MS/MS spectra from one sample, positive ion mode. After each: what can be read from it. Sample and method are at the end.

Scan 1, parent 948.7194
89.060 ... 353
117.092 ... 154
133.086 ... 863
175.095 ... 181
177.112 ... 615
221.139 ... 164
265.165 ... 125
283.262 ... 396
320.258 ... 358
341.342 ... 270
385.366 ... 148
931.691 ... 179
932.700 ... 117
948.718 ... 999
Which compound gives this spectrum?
Ion formula C48H102NO16+; adduct and structure open. Elutes at 8.3 min.
Annotated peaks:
  948.718: C48H102NO16+ precursor
  931.691: C48H99O16+ (loss of NH3)
  385.366: C24H49O3+
  341.342: C22H45O2+
  320.258: C20H34NO2+
  265.165: C12H25O6+
  89.060: C4H9O2+

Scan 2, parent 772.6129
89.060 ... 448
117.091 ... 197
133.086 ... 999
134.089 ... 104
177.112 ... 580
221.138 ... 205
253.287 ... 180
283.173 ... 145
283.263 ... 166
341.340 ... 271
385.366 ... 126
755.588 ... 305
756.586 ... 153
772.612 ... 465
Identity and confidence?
Likely formula C40H82O12 ([M+NH4]+, ion C40H86NO12+). Likely class: Organooxygen compounds. Elutes at 8.3 min.
Annotated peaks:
  772.612: C40H86NO12+ precursor
  756.586: C39H82NO12+ (loss of CH4)
  755.588: C40H83O12+ (loss of NH3)
  385.366: C24H49O3+
  341.340: C22H45O2+
  117.091: C6H13O2+
  89.060: C4H9O2+
Candidates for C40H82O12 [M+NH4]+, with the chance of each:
  45% CCCCCCCCCCCCCCCCCCOCCOCCOCCOCCOCCOCCOCCOCCOCCOCCOCCO
  55% none of these

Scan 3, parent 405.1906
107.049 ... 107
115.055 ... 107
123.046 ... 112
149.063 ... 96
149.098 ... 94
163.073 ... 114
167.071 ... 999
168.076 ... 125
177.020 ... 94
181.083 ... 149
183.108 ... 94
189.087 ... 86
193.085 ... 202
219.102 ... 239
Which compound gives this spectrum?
Ion formula C22H29O7+; adduct and structure open. Elutes at 3.0 min.
Annotated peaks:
  219.102: C13H15O3+
  193.085: C11H13O3+
  167.071: C9H11O3+
  115.055: C9H7+
  107.049: C7H7O+

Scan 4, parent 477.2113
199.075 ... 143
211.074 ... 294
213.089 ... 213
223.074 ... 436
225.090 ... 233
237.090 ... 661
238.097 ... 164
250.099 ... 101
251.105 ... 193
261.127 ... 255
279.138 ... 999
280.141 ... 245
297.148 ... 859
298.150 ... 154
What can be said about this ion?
Likely formula C25H32O9 ([M+H]+, ion C25H33O9+). Elutes at 3.3 min.
Annotated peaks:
  297.148: C19H21O3+
  279.138: C19H19O2+
  261.127: C19H17O+
  250.099: C17H14O2+•
  237.090: C16H13O2+
  225.090: C15H13O2+
  211.074: C14H11O2+
  199.075: C13H11O2+

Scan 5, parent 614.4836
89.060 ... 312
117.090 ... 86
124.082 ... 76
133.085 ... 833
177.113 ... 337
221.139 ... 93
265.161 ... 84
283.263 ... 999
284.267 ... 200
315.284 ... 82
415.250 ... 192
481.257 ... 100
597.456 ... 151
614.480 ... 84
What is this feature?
Likely formula C31H64O10 ([M+NH4]+, ion C31H68NO10+). Elutes at 6.5 min.
Annotated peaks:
  614.480: C31H68NO10+ precursor
  597.456: C31H65O10+ (loss of NH3)
  265.161: C19H21O+
  89.060: C4H9O2+
Candidates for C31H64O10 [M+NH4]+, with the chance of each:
  41% CCCCCCCCCCCCCOCCOCCOCCOCCOCCOCCOCCOCCOCCO
  7% CC(C)CCCCCCCCCCOCCOCCOCCOCCOCCOCCOCCOCCOCCO
  52% none of these

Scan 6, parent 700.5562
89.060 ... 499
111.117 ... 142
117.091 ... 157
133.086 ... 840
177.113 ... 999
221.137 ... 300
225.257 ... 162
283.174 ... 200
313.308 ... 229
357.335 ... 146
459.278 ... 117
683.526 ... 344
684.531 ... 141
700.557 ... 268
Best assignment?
Likely formula C36H74O11 ([M+NH4]+, ion C36H78NO11+). Elutes at 7.8 min.
Annotated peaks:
  700.557: C36H78NO11+ precursor
  459.278: C20H43O11+
  357.335: C22H45O3+
  283.174: C12H27O7+
  225.257: C16H33+
  117.091: C6H13O2+
  111.117: C8H15+
  89.060: C4H9O2+
Candidates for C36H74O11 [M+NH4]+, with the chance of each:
  44% CCCCCCCCCCCCCCCCOCCOCCOCCOCCOCCOCCOCCOCCOCCOCCO
  56% none of these

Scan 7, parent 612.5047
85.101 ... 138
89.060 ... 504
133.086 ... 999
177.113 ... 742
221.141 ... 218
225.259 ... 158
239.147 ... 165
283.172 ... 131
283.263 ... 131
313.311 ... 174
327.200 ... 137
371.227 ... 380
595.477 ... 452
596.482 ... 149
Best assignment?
Ion formula C32H70NO9+; adduct and structure open. Elutes at 7.8 min.
Annotated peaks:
  595.477: C32H67O9+ (loss of NH3)
  371.227: C16H35O9+
  327.200: C14H31O8+
  313.311: C20H41O2+
  85.101: C6H13+

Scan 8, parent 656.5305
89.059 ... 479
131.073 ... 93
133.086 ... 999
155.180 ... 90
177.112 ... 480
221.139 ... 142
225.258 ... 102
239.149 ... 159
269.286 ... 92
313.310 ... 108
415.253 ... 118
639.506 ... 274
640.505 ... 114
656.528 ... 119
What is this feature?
Likely formula C34H70O10 ([M+NH4]+, ion C34H74NO10+). Elutes at 7.8 min.
Annotated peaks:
  656.528: C34H74NO10+ precursor
  639.506: C34H71O10+ (loss of NH3)
  415.253: C18H39O10+
  313.310: C20H41O2+
  269.286: C18H37O+
  239.149: C10H23O6+
  225.258: C16H33+
  155.180: C11H23+
Candidates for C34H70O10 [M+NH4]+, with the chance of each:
  43% CCCCCCCCCCCCCCCCOCCOCCOCCOCCOCCOCCOCCOCCOCCO
  57% none of these

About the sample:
Species: Homo sapiens
Mass spectrometer: maXis
Study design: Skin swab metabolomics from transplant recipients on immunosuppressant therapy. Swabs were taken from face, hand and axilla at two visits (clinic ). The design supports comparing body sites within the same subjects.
Sample: side: Left; treatment: immunosuppressant therapy after organ transplant; method: reverse phase C18, ESI positive, maXis Impact HD; extract: methanol 100%; material: face skin swab; clinical group: transplant recipients, chronic illness; time: lab visit
Study: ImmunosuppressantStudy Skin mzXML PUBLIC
